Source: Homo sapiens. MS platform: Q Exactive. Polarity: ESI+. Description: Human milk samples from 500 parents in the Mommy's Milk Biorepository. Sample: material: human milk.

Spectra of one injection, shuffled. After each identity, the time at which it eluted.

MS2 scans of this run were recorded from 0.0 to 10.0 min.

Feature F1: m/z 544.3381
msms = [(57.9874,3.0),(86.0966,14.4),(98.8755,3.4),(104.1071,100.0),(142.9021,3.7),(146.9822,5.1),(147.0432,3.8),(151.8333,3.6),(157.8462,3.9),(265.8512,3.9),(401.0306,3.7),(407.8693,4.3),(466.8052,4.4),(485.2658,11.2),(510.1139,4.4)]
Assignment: Lipid LPC 18:1 (C26H52NO7P, [M+Na]+); chains and positions are not fixed. Another ion of the same compound would help confirm this. Retention time: 311 s.
Peak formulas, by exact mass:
- 146.9822 C2H5NaO4P+
- 104.1071 C5H14NO+
- 86.0966 C5H12N+

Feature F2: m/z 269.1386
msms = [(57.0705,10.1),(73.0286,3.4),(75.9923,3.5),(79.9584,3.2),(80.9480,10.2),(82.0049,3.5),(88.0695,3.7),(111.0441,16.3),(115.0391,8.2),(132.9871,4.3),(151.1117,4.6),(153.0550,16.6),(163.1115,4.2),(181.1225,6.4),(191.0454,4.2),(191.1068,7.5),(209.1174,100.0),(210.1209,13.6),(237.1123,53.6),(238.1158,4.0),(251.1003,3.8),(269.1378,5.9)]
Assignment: Likely formula C14H20O5 ([M+H]+, ion C14H21O5+). Retention time: 300 s.
Peak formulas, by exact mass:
- 269.1378 precursor
- 237.1123 C13H17O4+ loss of CH4O
- 209.1174 C12H17O3+ loss of C2H4O2
- 191.1068 C12H15O2+ loss of C2H6O3
- 181.1225 C11H17O2+ loss of C3H4O3
- 163.1115 C11H15O+
- 153.0550 C8H9O3+
- 151.1117 C10H15O+
- 115.0391 C5H7O3+
- 111.0441 C6H7O2+
- 57.0705 C4H9+
Possible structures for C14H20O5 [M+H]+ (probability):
- methyl 5-(4,4-dimethyl-2,6-dioxocyclohexyl)-5-oxopentanoate, COC(=O)CCCC(=O)C1C(=O)CC(C)(C)CC1=O, p=17%
- COC(=O)CC1CCOC(=O)C12CC(C)(C)CC2=O, p=12%
- COC(=O)CCC(O)=C1C(=O)CC(C)(C)C(C)C1=O (in silico), p=4%
- something else, p=67%

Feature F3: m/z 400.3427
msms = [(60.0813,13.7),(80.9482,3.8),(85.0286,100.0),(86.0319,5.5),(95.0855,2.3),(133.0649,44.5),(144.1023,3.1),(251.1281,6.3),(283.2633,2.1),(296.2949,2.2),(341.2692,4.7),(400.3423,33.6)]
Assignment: [M+H]+ of CAR 16:0, C23H45NO4 (rule-based lipid annotation). Retention time: 316 s.
Peak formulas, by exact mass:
- 400.3423 precursor
- 341.2692 C20H37O4+ loss of C3H9N
- 133.0649 C9H9O+
- 85.0286 C4H5O2+
- 60.0813 C3H10N+

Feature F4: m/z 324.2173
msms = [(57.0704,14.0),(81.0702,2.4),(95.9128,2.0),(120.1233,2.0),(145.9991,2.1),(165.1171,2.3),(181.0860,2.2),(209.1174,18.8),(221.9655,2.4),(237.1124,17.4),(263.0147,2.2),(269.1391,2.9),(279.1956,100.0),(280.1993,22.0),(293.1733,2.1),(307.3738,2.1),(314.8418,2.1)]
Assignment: The ion is C18H30NO4+. Retention time: 308 s.
Peak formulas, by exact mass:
- 279.1956 C17H27O3+ loss of CH3NO
- 237.1124 C13H17O4+ loss of C5H13N
- 209.1174 C12H17O3+
- 57.0704 C4H9+
Possible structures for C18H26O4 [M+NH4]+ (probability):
- 2,5-bis(3-methylbutoxy)terephthalaldehyde, CC(C)CCOc1cc(C=O)c(OCCC(C)C)cc1C=O, p=17%
- 2,5-dipentoxyterephthalaldehyde, CCCCCOc1cc(C=O)c(OCCCCC)cc1C=O, p=6%
- something else, p=77%

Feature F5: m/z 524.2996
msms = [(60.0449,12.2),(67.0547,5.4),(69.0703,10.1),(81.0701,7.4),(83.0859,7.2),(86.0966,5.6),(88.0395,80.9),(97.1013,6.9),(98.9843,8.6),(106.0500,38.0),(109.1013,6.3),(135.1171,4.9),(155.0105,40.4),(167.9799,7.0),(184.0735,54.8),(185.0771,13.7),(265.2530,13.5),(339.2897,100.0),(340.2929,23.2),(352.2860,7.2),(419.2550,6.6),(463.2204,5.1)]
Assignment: Lipid LPS 18:1 (C24H46NO9P, [M+H]+); chains and positions are not fixed. Retention time: 308 s.
Peak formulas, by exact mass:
- 419.2550 C21H40O6P+
- 352.2860 C21H38NO3+
- 339.2897 C21H39O3+
- 265.2530 C18H33O+
- 184.0735 C5H15NO4P+
- 155.0105 C3H8O5P+
- 135.1171 C10H15+
- 109.1013 C8H13+
- 106.0500 C3H8NO3+
- 98.9843 H4O4P+
- 97.1013 C7H13+
- 88.0395 C3H6NO2+
- 86.0966 C5H12N+
- 83.0859 C6H11+
- 81.0701 C6H9+
- 69.0703 C5H9+
- 67.0547 C5H7+
- 60.0449 C2H6NO+

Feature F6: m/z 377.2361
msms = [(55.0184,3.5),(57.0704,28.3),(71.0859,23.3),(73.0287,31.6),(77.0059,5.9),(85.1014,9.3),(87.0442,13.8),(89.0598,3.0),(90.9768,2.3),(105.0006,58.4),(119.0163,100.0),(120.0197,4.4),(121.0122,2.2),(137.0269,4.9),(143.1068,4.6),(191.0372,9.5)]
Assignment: Likely formula C19H36O5S ([M+H]+, ion C19H37O5S+). Class: Carboxylic acids and derivatives. Retention time: 352 s.
Peak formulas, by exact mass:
- 191.0372 C7H11O4S+
- 143.1068 C8H15O2+
- 137.0269 C4H9O3S+
- 119.0163 C4H7O2S+
- 105.0006 C3H5O2S+
- 87.0442 C4H7O2+
- 85.1014 C6H13+
- 77.0059 C2H5OS+
- 73.0287 C3H5O2+
- 71.0859 C5H11+
- 57.0704 C4H9+

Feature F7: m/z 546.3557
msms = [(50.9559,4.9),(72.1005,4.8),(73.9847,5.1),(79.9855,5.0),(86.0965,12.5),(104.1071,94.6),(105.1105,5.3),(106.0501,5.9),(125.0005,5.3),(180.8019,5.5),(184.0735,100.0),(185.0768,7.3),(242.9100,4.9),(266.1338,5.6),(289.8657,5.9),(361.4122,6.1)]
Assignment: Level 3: LPC 20:3 | C28H52NO7P | [M+H]+. Retention time: 304 s.
Peak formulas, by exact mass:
- 184.0735 C5H15NO4P+
- 125.0005 C2H6O4P+
- 106.0501 C3H8NO3+
- 104.1071 C5H14NO+
- 86.0965 C5H12N+
